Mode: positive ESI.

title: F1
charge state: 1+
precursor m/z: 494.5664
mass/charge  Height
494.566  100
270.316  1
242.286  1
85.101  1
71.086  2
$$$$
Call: Ion formula C34H72N+; adduct and structure open. Estimated probability 1.00. Retention time: 335 s. CE 30.
Annotated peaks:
71.086 = C5H11+
85.101 = C6H13+
270.316 = C18H40N+
494.566 = C34H72N+ precursor

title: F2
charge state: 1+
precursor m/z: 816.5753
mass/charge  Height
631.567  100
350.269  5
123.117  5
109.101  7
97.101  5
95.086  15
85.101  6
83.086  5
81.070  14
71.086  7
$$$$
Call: Level 3: PS 38:2 | C44H82NO10P | [M+H]+. Sum composition; the individual chains are not resolved. Retention time: 335 s. CE 30.
Annotated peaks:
71.086 = C5H11+
81.070 = C6H9+
83.086 = C6H11+
85.101 = C6H13+
95.086 = C7H11+
97.101 = C7H13+
109.101 = C8H13+
123.117 = C9H15+
350.269 = C21H36NO3+
631.567 = C41H75O4+

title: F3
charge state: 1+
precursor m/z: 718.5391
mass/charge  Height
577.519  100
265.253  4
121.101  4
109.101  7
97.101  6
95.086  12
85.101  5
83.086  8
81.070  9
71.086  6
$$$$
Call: phosphatidylethanolamine; PE 34:1; C39H76NO8P; [M+H]+. Retention time: 336 s. CE 30.
Annotated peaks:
71.086 = C5H11+
81.070 = C6H9+
83.086 = C6H11+
85.101 = C6H13+
95.086 = C7H11+
97.101 = C7H13+
109.101 = C8H13+
121.101 = C9H13+
265.253 = C18H33O+
577.519 = C37H69O4+

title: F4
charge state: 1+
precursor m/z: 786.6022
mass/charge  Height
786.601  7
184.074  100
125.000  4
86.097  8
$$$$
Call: Ion formula C44H85NO8P+; adduct and structure open. Likely class: Glycerophospholipids. Estimated probability 1.00. Retention time: 336 s. CE 30.
Annotated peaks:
86.097 = C5H12N+
184.074 = C5H15NO4P+
786.601 = C44H85NO8P+ precursor

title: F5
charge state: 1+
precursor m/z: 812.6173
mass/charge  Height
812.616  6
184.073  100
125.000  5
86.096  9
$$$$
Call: Lipid PC 38:3 (C46H86NO8P, [M+H]+); chains and positions are not fixed. Estimated probability 0.98. Retention time: 338 s. CE 30.
Annotated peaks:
86.096 = C5H12N+
125.000 = C2H6O4P+
184.073 = C5H15NO4P+
812.616 = C46H87NO8P+ precursor

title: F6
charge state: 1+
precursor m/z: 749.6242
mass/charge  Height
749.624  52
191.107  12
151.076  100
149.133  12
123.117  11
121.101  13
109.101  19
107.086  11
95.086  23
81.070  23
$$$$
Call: Best ion formula, uncertain: C53H81O2+. Estimated probability 0.76. Retention time: 344 s. CE 30.
Structure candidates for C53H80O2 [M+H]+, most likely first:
Plastoquinone, CC(C)=CCCC(C)=CCCC(C)=CCCC(C)=CCCC(C)=CCCC(C)=CCCC(C)=CCCC(C)=CCCC(C)=CCC1=CC(=O)C(C)=C(C)C1=O 23%
CC(C)=CCCC(C)=CCCC(C)=CCCC(C)=CCCC(C)=CCCC=C(C)CCC(C)=CCCC(C)=CCCC(C)=CCC1=CC(=O)C(C)=C(C)C1=O 4%
none of these 73%
Annotated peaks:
81.070 = C6H9+
95.086 = C7H11+
107.086 = C8H11+
109.101 = C8H13+
121.101 = C9H13+
123.117 = C9H15+
149.133 = C11H17+
151.076 = C9H11O2+
191.107 = C12H15O2+
749.624 = C53H81O2+ precursor

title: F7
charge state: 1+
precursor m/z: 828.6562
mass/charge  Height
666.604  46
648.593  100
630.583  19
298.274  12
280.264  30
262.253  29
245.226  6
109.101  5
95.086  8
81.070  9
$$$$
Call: Ion C47H90NO10+, likely [M+H]+ of C47H89NO10; structure open. Likely class: Sphingolipids. Estimated probability 0.98. Retention time: 346 s. CE 30.
Annotated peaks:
81.070 = C6H9+
95.086 = C7H11+
109.101 = C8H13+
245.226 = C18H29+
262.253 = C18H32N+
280.264 = C18H34NO+
298.274 = C18H36NO2+
630.583 = C41H76NO3+
648.593 = C41H78NO4+
666.604 = C41H80NO5+

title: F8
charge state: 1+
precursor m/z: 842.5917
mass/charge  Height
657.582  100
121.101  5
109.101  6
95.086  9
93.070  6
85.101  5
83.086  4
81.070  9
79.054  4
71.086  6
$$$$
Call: Lipid: PS 40:3 (C46H84NO10P, [M+H]+). Retention time: 351 s. CE 30.
Annotated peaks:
71.086 = C5H11+
79.054 = C6H7+
81.070 = C6H9+
85.101 = C6H13+
93.070 = C7H9+
95.086 = C7H11+
109.101 = C8H13+
121.101 = C9H13+
657.582 = C43H77O4+

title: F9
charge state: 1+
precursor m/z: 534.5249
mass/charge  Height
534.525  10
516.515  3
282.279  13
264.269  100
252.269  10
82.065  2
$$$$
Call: Cer 18:1;O2/17:0, C35H69NO3, [M+H-H2O]+; ceramide by its class-specific fragments. Retention time: 353 s. CE 30.
Annotated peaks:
252.269 = C17H34N+
264.269 = C18H34N+
282.279 = C18H36NO+
534.525 = C35H68NO2+ precursor

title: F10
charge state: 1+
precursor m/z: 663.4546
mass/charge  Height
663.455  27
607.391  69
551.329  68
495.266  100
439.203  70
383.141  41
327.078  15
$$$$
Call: [M+H]+ of Tris(2,4-di-tert-butylphenyl)phosphate (C42H63O4P); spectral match. CC(C)(C)c1ccc(OP(=O)(Oc2ccc(C(C)(C)C)cc2C(C)(C)C)Oc2ccc(C(C)(C)C)cc2C(C)(C)C)c(C(C)(C)C)c1. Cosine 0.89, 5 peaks. Retention time: 353 s. CE 30.
Annotated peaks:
383.141 = C22H24O4P+
439.203 = C26H32O4P+
495.266 = C30H40O4P+
551.329 = C34H48O4P+
607.391 = C38H56O4P+ loss of C4H8
663.455 = C42H64O4P+ precursor

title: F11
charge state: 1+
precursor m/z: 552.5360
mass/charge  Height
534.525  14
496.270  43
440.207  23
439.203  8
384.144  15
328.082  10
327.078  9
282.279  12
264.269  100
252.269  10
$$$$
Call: ceramide; Cer 18:1;O2/17:0; C35H69NO3; [M+H]+. Retention time: 354 s. CE 30.
Annotated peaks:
252.269 = C17H34N+
264.269 = C18H34N+
282.279 = C18H36NO+
534.525 = C35H68NO2+ loss of H2O

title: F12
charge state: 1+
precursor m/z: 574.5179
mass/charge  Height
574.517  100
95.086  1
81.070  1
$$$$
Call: Lipid Cer 35:1;O2 (C35H69NO3, [M+Na]+); chains and positions are not fixed. Another ion of the same compound would help confirm this. Estimated probability 0.91. Retention time: 354 s. CE 30.
Annotated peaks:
81.070 = C6H9+
95.086 = C7H11+
574.517 = C35H69NNaO3+ precursor

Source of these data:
Species: Arabidopsis thaliana
Mass spectrometer: Thermo Q Exactive HF hybrid Orbitrap
Sample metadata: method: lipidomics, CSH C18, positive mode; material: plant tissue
Dataset: Arabidopsis Nit1 knockout metabolomics
